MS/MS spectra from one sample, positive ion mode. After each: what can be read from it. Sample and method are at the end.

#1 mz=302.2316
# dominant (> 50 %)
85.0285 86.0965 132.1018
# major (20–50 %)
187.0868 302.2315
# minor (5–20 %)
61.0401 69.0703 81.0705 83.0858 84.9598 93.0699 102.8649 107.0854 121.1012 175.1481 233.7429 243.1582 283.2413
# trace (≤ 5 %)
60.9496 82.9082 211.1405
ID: Composition C16H32NO4+; not identified further. (p = 0.93). RT 314 s.
Peak assignments: 69.0703 C5H9+; 81.0705 C6H9+; 83.0858 C6H11+; 85.0285 C4H5O2+; 86.0965 C5H12N+; 93.0699 C7H9+; 107.0854 C8H11+; 121.1012 C9H13+; 132.1018 C6H14NO2+; 175.1481 C13H19+; 243.1582 C13H23O4+; 302.2315 C16H32NO4+ (precursor)

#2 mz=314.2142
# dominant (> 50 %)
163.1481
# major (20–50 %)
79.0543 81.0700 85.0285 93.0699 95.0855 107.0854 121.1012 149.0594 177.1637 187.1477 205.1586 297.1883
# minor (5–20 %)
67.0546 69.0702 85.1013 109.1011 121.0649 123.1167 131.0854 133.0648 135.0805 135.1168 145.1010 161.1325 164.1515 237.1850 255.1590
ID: Ion formula probably C17H32NO2S+. (p = 0.78). RT 315 s.
Peak assignments: 67.0546 C5H7+; 69.0702 C5H9+; 79.0543 C6H7+; 81.0700 C6H9+; 85.0285 C4H5O2+; 85.1013 C6H13+; 93.0699 C7H9+; 95.0855 C7H11+; 107.0854 C8H11+; 109.1011 C8H13+; 121.0649 C8H9O+; 121.1012 C9H13+; 123.1167 C9H15+; 131.0854 C10H11+; 133.0648 C9H9O+; 135.0805 C9H11O+; 135.1168 C10H15+; 145.1010 C11H13+; 149.0594 C9H9O2+; 161.1325 C12H17+; 163.1481 C12H19+; 177.1637 C13H21+; 187.1477 C14H19+; 205.1586 C14H21O+; 237.1850 C15H25O2+; 297.1883 C17H29O2S+

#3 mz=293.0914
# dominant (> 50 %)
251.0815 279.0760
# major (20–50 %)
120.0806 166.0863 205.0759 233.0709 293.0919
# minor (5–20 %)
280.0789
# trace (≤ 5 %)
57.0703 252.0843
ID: C17H13N2O3+; most likely C17H12N2O3 as [M+H]+. No structure assigned. (p = 0.96). RT 319 s.
Peak assignments: 205.0759 C14H9N2+; 233.0709 C15H9N2O+; 251.0815 C15H11N2O2+; 279.0760 C16H11N2O3+; 293.0919 C17H13N2O3+ (precursor)
Possible structures for C17H12N2O3 [M+H]+ (probability): methyl 1-(furan-3-yl)-9H-pyrido[3,4-b]indole-3-carboxylate, COC(=O)c1cc2c([nH]c3ccccc32)c(-c2ccoc2)n1: 0.38; methyl 1-(furan-2-yl)-9H-pyrido[3,4-b]indole-3-carboxylate, COC(=O)c1cc2c([nH]c3ccccc32)c(-c2ccco2)n1: 0.21; none of these: 0.41

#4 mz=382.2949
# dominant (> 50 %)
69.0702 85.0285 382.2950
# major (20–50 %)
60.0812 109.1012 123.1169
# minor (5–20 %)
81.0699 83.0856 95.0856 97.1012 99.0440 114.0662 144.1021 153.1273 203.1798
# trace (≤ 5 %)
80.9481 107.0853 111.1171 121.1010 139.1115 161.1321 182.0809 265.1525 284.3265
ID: Composition C22H40NO4+; not identified further. (p = 1.00). RT 320 s.
Peak assignments: 60.0812 C3H10N+; 69.0702 C5H9+; 81.0699 C6H9+; 83.0856 C6H11+; 85.0285 C4H5O2+; 95.0856 C7H11+; 97.1012 C7H13+; 99.0440 C5H7O2+; 109.1012 C8H13+; 121.1010 C9H13+; 123.1169 C9H15+; 139.1115 C9H15O+; 144.1021 C7H14NO2+; 153.1273 C10H17O+; 161.1321 C12H17+; 203.1798 C15H23+; 382.2950 C22H40NO4+ (precursor)

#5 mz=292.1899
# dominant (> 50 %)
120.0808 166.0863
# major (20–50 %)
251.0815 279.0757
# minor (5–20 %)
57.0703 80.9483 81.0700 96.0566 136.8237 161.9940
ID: Level 2: Phe-C8:0 | C17H25NO3 | [M+H]+ | CCCCCCCC(=O)NC(Cc1ccccc1)C(=O)O. RT 321 s.
Peak assignments: 57.0703 C4H9+; 81.0700 C6H9+; 120.0808 C8H10N+ phenylalanine immonium; 166.0863 C9H12NO2+

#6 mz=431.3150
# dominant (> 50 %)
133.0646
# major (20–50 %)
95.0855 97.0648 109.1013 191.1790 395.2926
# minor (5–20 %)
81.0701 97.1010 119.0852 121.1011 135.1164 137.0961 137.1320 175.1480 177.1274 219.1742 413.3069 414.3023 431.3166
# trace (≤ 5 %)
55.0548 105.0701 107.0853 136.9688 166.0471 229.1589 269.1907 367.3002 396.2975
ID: Composition C27H43O4+; not identified further. (p = 0.93). RT 321 s.
Peak assignments: 55.0548 C4H7+; 81.0701 C6H9+; 95.0855 C7H11+; 97.0648 C6H9O+; 97.1010 C7H13+; 105.0701 C8H9+; 107.0853 C8H11+; 109.1013 C8H13+; 119.0852 C9H11+; 121.1011 C9H13+; 133.0646 C9H9O+; 135.1164 C10H15+; 137.0961 C9H13O+; 137.1320 C10H17+; 175.1480 C13H19+; 177.1274 C12H17O+; 191.1790 C14H23+; 219.1742 C15H23O+; 229.1589 C16H21O+; 269.1907 C19H25O+; 367.3002 C26H39O+; 395.2926 C27H39O2+; 431.3166 C27H43O4+ (precursor)

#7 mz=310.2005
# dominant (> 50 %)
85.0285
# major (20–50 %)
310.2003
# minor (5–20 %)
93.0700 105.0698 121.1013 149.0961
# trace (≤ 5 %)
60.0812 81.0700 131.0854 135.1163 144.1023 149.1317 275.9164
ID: Composition C17H28NO4+; not identified further. Likely class: Fatty Acyls. (p = 0.94). RT 323 s.
Peak assignments: 85.0285 C4H5O2+; 93.0700 C7H9+; 105.0698 C8H9+; 121.1013 C9H13+; 149.0961 C10H13O+; 310.2003 C17H28NO4+ (precursor)

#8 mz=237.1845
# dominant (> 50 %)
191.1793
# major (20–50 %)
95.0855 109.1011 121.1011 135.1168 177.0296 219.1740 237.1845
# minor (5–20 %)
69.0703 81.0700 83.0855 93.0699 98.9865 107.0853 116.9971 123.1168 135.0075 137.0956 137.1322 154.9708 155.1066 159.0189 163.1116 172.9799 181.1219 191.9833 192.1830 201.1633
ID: C15H25O2+; most likely C15H24O2 as [M+H]+. No structure assigned. (p = 0.95). RT 324 s.
Peak assignments: 69.0703 C5H9+; 81.0700 C6H9+; 83.0855 C6H11+; 93.0699 C7H9+; 95.0855 C7H11+; 107.0853 C8H11+; 109.1011 C8H13+; 121.1011 C9H13+; 123.1168 C9H15+; 135.1168 C10H15+; 137.0956 C9H13O+; 137.1322 C10H17+; 155.1066 C9H15O2+; 163.1116 C11H15O+; 181.1219 C11H17O2+; 191.1793 C14H23+; 201.1633 C15H21+; 219.1740 C15H23O+; 237.1845 C15H25O2+ (precursor)
Possible structures for C15H24O2 [M+H]+ (probability): farnesoic acid, CC(C)=CCCC(C)=CCCC(C)=CC(=O)O: 0.26; Sanghuanglin, C=C1CCCC(C)(C)C1CCC(C)=CC(=O)O: 0.06; 3,5,6,10-tetramethylundeca-2,4,9-trienoic acid, CC(C)=CCCC(C)C(C)=CC(C)=CC(=O)O: 0.04; none of these: 0.64

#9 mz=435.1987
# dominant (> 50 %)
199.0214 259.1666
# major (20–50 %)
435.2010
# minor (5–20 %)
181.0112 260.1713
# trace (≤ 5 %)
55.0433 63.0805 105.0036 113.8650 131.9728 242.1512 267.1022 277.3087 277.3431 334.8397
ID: C21H32NaO8+; most likely C21H32O8 as [M+Na]+. No structure assigned. (p = 0.96). RT 325 s.
Peak assignments: 181.0112 C6H6NaO5+; 199.0214 C6H8NaO6+; 259.1666 C15H24NaO2+; 435.2010 C21H32NaO8+ (precursor)

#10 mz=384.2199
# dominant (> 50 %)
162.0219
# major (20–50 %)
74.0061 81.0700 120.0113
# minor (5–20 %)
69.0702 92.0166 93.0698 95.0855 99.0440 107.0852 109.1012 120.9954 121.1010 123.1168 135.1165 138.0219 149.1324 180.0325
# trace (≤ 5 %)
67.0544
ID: Composition C20H34NO4S+; not identified further. (p = 0.98). RT 327 s.
Peak assignments: 67.0544 C5H7+; 69.0702 C5H9+; 74.0061 C2H4NS+; 81.0700 C6H9+; 92.0166 C2H6NOS+; 93.0698 C7H9+; 95.0855 C7H11+; 99.0440 C5H7O2+; 107.0852 C8H11+; 109.1012 C8H13+; 120.0113 C3H6NO2S+; 120.9954 C3H5O3S+; 121.1010 C9H13+; 123.1168 C9H15+; 135.1165 C10H15+; 138.0219 C3H8NO3S+; 149.1324 C11H17+; 162.0219 C5H8NO3S+; 180.0325 C5H10NO4S+

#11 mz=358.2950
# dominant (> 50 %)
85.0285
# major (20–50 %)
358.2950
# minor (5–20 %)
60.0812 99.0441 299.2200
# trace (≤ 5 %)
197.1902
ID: [M+H]+ of CAR 13:0, C20H39NO4 (rule-based lipid annotation). RT 330 s.
Peak assignments: 60.0812 C3H10N+; 85.0285 C4H5O2+; 99.0441 C5H7O2+; 197.1902 C13H25O+; 299.2200 C17H31O4+; 358.2950 C20H40NO4+ (precursor)

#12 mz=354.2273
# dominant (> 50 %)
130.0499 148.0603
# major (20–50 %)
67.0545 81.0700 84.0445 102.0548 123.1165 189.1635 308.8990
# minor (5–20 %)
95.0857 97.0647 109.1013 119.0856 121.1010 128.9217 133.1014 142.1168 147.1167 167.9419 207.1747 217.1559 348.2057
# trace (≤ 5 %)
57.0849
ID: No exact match. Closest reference: 3-hydroxylauroyl glutamic acid, CCCCCCCCCC(O)CC(=O)NC(CCC(=O)O)C(=O)O ([M+H-H2O]+ 328.2118), shifted by +26.0157 (+C2H2). Ion formula C19H32NO5+. Reads as C2H2 more (two carbons and a double bond). Treat the relationship as a lead only. RT 332 s.
Peak assignments: 67.0545 C5H7+; 81.0700 C6H9+; 84.0445 C4H6NO+; 95.0857 C7H11+; 97.0647 C6H9O+; 102.0548 C4H8NO2+; 109.1013 C8H13+; 119.0856 C9H11+; 121.1010 C9H13+; 123.1165 C9H15+; 130.0499 C5H8NO3+; 133.1014 C10H13+; 147.1167 C11H15+; 148.0603 C5H10NO4+; 189.1635 C14H21+; 207.1747 C14H23O+

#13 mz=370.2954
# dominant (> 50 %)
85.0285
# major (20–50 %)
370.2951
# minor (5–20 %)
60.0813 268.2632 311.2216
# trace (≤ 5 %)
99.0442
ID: Lipid: CAR 14:1 (C21H39NO4, [M+H]+). Double-bond position and branching are not determined. RT 333 s.
Peak assignments: 60.0813 C3H10N+; 85.0285 C4H5O2+; 99.0442 C5H7O2+; 268.2632 C17H34NO+; 311.2216 C18H31O4+; 370.2951 C21H40NO4+ (precursor)

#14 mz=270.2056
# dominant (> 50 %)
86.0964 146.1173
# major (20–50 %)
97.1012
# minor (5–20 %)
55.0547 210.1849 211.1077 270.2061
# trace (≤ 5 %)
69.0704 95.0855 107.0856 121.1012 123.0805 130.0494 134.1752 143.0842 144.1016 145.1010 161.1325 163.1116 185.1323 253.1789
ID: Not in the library, but it fragments like FA 8:1 amide of leucine offset by +14.0157 = +CH2. That gives C15H27NO3 ([M+H]+). The scaffold is a hypothesis. RT 334 s.
Peak assignments: 55.0547 C4H7+; 69.0704 C5H9+; 86.0964 C5H12N+; 95.0855 C7H11+; 97.1012 C7H13+; 107.0856 C8H11+; 121.1012 C9H13+; 145.1010 C11H13+; 146.1173 C7H16NO2+; 161.1325 C12H17+; 185.1323 C14H17+; 210.1849 C13H24NO+; 253.1789 C15H25O3+; 270.2061 C15H28NO3+ (precursor)

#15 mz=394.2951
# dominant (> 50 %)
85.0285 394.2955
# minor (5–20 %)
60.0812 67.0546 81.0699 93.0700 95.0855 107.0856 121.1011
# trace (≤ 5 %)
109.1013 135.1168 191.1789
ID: Composition C23H40NO4+; not identified further. (p = 1.00). RT 335 s.
Peak assignments: 60.0812 C3H10N+; 67.0546 C5H7+; 81.0699 C6H9+; 85.0285 C4H5O2+; 93.0700 C7H9+; 95.0855 C7H11+; 107.0856 C8H11+; 109.1013 C8H13+; 121.1011 C9H13+; 191.1789 C14H23+; 394.2955 C23H40NO4+ (precursor)

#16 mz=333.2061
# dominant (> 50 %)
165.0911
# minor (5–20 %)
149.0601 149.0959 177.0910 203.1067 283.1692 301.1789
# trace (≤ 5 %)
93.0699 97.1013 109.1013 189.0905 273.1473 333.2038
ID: C20H29O4+; most likely C20H28O4 as [M+H]+. No structure assigned. (p = 0.94). RT 342 s.
Peak assignments: 97.1013 C7H13+; 109.1013 C8H13+; 149.0601 C9H9O2+; 149.0959 C10H13O+; 165.0911 C10H13O2+; 177.0910 C11H13O2+; 189.0905 C12H13O2+; 203.1067 C13H15O2+; 273.1473 C17H21O3+; 283.1692 C19H23O2+; 301.1789 C19H25O3+; 333.2038 C20H29O4+ (precursor)

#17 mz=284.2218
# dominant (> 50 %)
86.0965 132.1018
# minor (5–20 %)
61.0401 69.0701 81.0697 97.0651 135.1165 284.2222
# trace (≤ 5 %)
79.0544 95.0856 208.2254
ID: C16H30NO3+; most likely C16H29NO3 as [M+H]+. No structure assigned. (p = 0.73). RT 344 s.
Peak assignments: 69.0701 C5H9+; 79.0544 C6H7+; 81.0697 C6H9+; 86.0965 C5H12N+; 95.0856 C7H11+; 97.0651 C6H9O+; 132.1018 C6H14NO2+; 135.1165 C10H15+; 284.2222 C16H30NO3+ (precursor)

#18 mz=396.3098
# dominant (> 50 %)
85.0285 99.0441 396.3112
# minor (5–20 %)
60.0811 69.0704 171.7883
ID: Composition C23H42NO4+; not identified further. (p = 0.98). RT 345 s.
Peak assignments: 60.0811 C3H10N+; 69.0704 C5H9+; 85.0285 C4H5O2+; 99.0441 C5H7O2+; 396.3112 C23H42NO4+ (precursor)

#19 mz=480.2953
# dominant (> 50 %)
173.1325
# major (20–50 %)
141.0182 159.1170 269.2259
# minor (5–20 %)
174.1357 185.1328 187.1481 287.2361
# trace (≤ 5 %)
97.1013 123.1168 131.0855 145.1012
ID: C26H42NO7+; most likely C26H38O7 as [M+NH4]+. No structure assigned. Likely class: Prenol lipids. (p = 0.99). RT 346 s.
Peak assignments: 141.0182 C6H5O4+; 159.1170 C12H15+; 173.1325 C13H17+; 185.1328 C14H17+; 187.1481 C14H19+; 269.2259 C20H29+; 287.2361 C20H31O+
Possible structures for C26H38O7 [M+NH4]+ (probability): CC(C)c1ccc2c(c1)CCC1C(C)(COC3OC(C(=O)O)C(O)C(O)C3O)CCCC21C (in silico): 0.16; none of these: 0.84

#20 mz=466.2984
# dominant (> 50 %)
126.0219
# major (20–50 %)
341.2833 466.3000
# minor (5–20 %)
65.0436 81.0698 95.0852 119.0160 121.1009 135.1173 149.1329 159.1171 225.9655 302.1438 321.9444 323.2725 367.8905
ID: Composition C26H44NO4S+; not identified further. (p = 1.00). RT 348 s.
Peak assignments: 81.0698 C6H9+; 95.0852 C7H11+; 119.0160 C4H7O2S+; 121.1009 C9H13+; 126.0219 C2H8NO3S+; 135.1173 C10H15+; 149.1329 C11H17+; 159.1171 C12H15+; 323.2725 C24H35+; 341.2833 C24H37O+; 466.3000 C26H44NO4S+ (precursor)

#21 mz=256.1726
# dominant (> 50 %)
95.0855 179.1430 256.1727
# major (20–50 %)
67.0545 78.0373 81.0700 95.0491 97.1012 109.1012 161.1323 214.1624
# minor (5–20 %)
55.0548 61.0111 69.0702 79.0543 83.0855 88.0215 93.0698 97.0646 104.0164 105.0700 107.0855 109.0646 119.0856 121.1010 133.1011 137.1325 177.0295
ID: Ion formula probably C14H26NOS+. (p = 0.81). RT 351 s.
Peak assignments: 55.0548 C4H7+; 61.0111 C2H5S+; 67.0545 C5H7+; 69.0702 C5H9+; 78.0373 C2H8NS+; 79.0543 C6H7+; 81.0700 C6H9+; 83.0855 C6H11+; 88.0215 C3H6NS+; 93.0698 C7H9+; 95.0491 C6H7O+; 95.0855 C7H11+; 97.0646 C6H9O+; 97.1012 C7H13+; 104.0164 C3H6NOS+; 105.0700 C8H9+; 107.0855 C8H11+; 109.0646 C7H9O+; 109.1012 C8H13+; 119.0856 C9H11+; 121.1010 C9H13+; 133.1011 C10H13+; 137.1325 C10H17+; 161.1323 C12H17+; 179.1430 C12H19O+; 214.1624 C12H24NS+; 256.1727 C14H26NOS+ (precursor)

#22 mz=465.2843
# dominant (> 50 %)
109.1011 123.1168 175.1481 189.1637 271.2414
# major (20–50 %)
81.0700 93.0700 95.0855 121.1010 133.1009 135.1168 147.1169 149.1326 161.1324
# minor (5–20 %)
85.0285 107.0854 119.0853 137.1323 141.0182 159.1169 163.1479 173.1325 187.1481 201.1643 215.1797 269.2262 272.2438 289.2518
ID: Composition C26H41O7+; not identified further. (p = 0.99). RT 367 s.
Peak assignments: 81.0700 C6H9+; 85.0285 C4H5O2+; 93.0700 C7H9+; 95.0855 C7H11+; 107.0854 C8H11+; 109.1011 C8H13+; 119.0853 C9H11+; 121.1010 C9H13+; 123.1168 C9H15+; 133.1009 C10H13+; 135.1168 C10H15+; 137.1323 C10H17+; 141.0182 C6H5O4+; 147.1169 C11H15+; 149.1326 C11H17+; 159.1169 C12H15+; 161.1324 C12H17+; 163.1479 C12H19+; 173.1325 C13H17+; 175.1481 C13H19+; 187.1481 C14H19+; 189.1637 C14H21+; 201.1643 C15H21+; 215.1797 C16H23+; 269.2262 C20H29+; 271.2414 C20H31+; 289.2518 C20H33O+

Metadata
Sample origin: Homo sapiens
Instrument: Q Exactive
Sample: clinical group: no diabetes, overweight; method: C18 RP-UHPLC, positive mode, Q Exactive; material: urine
Data set: IIN - Seed Urine Data
MassIVE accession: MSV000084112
